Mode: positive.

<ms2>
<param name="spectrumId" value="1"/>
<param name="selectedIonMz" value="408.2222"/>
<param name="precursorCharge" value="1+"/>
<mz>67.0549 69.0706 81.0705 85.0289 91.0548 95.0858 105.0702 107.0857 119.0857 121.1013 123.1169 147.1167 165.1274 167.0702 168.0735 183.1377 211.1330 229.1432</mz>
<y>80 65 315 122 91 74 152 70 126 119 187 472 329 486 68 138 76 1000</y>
<label>"C5H7+" "C5H9+" "C6H9+" "C4H5O2+" "C7H7+" "C7H11+" "C8H9+" "C8H11+" "C9H11+" "C9H13+" "C9H15+" "C11H15+" "C11H17O+" "C9H11O3+" "" "C11H19O2+" "C12H19O3+" "C12H21O4+"</label>
</ms2>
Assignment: Ion C18H34NO9+, likely [M+NH4]+ of C18H30O9; structure open. Estimated probability 0.98. Collision energy 27.5.

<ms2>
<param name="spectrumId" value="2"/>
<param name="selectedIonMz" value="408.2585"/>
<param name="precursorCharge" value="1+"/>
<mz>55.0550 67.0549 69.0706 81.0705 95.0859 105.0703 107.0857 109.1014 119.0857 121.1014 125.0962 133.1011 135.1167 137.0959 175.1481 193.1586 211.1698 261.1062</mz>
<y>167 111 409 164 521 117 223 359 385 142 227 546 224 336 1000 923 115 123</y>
<label>"C4H7+" "C5H7+" "C5H9+" "C6H9+" "C7H11+" "C8H9+" "C8H11+" "C8H13+" "C9H11+" "C9H13+" "C8H13O+" "C10H13+" "C10H15+" "C9H13O+" "C13H19+" "C13H21O+" "C13H23O2+" ""</label>
</ms2>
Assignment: Ion C19H38NO8+, likely [M+NH4]+ of C19H34O8; structure open. Estimated probability 0.97. Collision energy 27.5.

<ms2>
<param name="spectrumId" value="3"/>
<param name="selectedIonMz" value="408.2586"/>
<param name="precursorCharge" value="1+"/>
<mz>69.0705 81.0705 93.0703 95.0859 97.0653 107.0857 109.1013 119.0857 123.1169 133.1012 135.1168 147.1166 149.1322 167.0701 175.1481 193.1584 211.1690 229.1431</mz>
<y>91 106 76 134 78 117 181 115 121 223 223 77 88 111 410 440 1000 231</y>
<label>"C5H9+" "C6H9+" "C7H9+" "C7H11+" "C6H9O+" "C8H11+" "C8H13+" "C9H11+" "C9H15+" "C10H13+" "C10H15+" "C11H15+" "C11H17+" "" "C13H19+" "C13H21O+" "C13H23O2+" ""</label>
</ms2>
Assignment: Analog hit: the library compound | CC(=O)CCC1=C(C)C(OC2OC(CO)C(O)C(O)C2O)C(O)CC1(C)C | [M+NH4]+ | delta +2.0157 | +H2. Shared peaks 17, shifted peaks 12. That gives C19H34O8 ([M+NH4]+). Treat the relationship as a lead only. Collision energy 27.5.

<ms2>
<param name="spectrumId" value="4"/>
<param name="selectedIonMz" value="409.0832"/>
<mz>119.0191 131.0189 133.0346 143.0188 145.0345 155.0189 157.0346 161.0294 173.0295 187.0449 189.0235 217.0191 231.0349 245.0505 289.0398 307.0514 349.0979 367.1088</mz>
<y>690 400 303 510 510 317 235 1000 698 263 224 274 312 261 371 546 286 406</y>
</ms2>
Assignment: No confident match or formula. Collision energy 27.5.

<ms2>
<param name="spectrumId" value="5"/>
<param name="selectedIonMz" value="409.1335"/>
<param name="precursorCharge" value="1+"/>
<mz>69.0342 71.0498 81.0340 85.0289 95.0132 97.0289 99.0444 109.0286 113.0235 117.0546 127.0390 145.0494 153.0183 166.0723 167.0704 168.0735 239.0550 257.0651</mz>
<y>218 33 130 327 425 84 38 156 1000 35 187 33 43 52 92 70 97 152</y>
<label>"C4H5O+" "" "C5H5O+" "C4H5O2+" "C5H3O2+" "C5H5O2+" "" "C6H5O2+" "C5H5O3+" "" "C6H7O3+" "" "C7H5O4+" "" "C9H11O3+" "" "" "C11H13O7+"</label>
</ms2>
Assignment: Ion C16H25O12+, likely [M+H]+ of C16H24O12; structure open. Estimated probability 0.92. Collision energy 27.5.

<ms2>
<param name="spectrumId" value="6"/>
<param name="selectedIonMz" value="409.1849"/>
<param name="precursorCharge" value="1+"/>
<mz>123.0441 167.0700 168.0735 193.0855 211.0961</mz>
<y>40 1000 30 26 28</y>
<label>"C7H7O2+" "C9H11O3+" "" "" ""</label>
</ms2>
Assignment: Ion C21H29O8+, likely [M+H]+ of C21H28O8; structure open. Estimated probability 0.96. Collision energy 27.5.

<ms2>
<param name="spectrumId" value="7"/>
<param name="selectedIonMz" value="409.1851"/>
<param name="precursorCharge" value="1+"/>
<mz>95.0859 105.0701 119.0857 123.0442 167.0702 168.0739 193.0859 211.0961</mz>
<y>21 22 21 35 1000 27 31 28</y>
<label>"" "" "" "" "C9H11O3+" "" "" ""</label>
</ms2>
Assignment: Ion C21H29O8+, likely [M+H]+ of C21H28O8; structure open. Estimated probability 0.96. Collision energy 27.5.

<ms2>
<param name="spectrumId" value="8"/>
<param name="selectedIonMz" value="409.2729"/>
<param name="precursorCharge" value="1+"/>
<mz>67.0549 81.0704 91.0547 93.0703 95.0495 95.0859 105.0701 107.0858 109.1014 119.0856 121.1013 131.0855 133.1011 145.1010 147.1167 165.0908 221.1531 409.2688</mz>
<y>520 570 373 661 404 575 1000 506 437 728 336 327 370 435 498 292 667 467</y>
<label>"C5H7+" "C6H9+" "C7H7+" "C7H9+" "C6H7O+" "C7H11+" "C8H9+" "C8H11+" "C8H13+" "C9H11+" "C9H13+" "C10H11+" "C10H13+" "C11H13+" "C11H15+" "C10H13O2+" "C14H21O2+" ""</label>
</ms2>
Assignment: Ion formula C27H37O3+; adduct and structure open. Estimated probability 0.99. Collision energy 27.5.

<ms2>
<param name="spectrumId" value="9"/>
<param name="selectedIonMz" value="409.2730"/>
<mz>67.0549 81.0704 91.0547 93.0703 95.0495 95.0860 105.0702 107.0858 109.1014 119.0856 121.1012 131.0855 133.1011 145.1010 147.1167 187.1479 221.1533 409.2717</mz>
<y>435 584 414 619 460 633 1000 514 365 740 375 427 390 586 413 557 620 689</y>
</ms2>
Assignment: Unknown. Collision energy 27.5.

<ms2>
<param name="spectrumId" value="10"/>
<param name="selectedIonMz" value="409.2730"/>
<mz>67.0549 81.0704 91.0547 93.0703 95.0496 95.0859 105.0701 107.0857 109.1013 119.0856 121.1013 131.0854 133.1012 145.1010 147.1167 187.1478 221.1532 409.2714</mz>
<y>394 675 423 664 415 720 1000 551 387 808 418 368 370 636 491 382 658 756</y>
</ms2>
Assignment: Unassigned. Collision energy 27.5.

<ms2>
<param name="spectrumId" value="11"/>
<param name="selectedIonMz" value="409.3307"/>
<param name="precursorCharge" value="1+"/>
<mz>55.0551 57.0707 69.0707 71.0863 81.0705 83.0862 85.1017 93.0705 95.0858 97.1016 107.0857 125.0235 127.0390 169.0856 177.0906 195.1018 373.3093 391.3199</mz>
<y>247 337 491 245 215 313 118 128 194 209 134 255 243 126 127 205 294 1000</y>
<label>"C4H7+" "C4H9+" "C5H9+" "C5H11+" "C6H9+" "C6H11+" "C6H13+" "C7H9+" "C7H11+" "C7H13+" "C8H11+" "C6H5O3+" "C6H7O3+" "C9H13O3+" "C11H13O2+" "C11H15O3+" "C25H41O2+ (2 H2O lost)" "C25H43O3+ (H2O lost)"</label>
</ms2>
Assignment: Ion formula C25H45O4+; adduct and structure open. Estimated probability 0.98. Collision energy 27.5.
Structure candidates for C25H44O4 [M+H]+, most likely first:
CCC(C)CC(C)CC(C)CC(C)C=C(C)C=C(C)CC(C)C(C(=O)O)C(=O)O 0.05
3-prop-2-enoxycarbonylhenicos-5-enoic acid, C=CCOC(=O)C(CC=CCCCCCCCCCCCCCCC)CC(=O)O 0.05
not listed 0.90

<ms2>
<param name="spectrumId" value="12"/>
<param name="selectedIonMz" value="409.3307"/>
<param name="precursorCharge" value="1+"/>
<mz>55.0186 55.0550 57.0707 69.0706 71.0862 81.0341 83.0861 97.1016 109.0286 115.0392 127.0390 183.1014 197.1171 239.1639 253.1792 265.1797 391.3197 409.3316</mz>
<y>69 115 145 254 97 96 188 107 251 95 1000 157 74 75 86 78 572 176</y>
<label>"C3H3O+" "C4H7+" "C4H9+" "C5H9+" "C5H11+" "C5H5O+" "C6H11+" "C7H13+" "C6H5O2+" "C5H7O3+" "C6H7O3+" "C10H15O3+" "C11H17O3+" "C14H23O3+" "C15H25O3+" "C16H25O3+" "C25H43O3+ (H2O lost)" "C25H45O4+ (precursor)"</label>
</ms2>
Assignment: Ion formula C25H45O4+; adduct and structure open. Estimated probability 0.97. Collision energy 27.5.

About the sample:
Organism listed for the study: Quercus aliena var. acutiserrata
MS platform: Q Exactive
Study: Reference metabolome of Quercus aliena var. acutiserrata, several tissues, redundant spectra removed
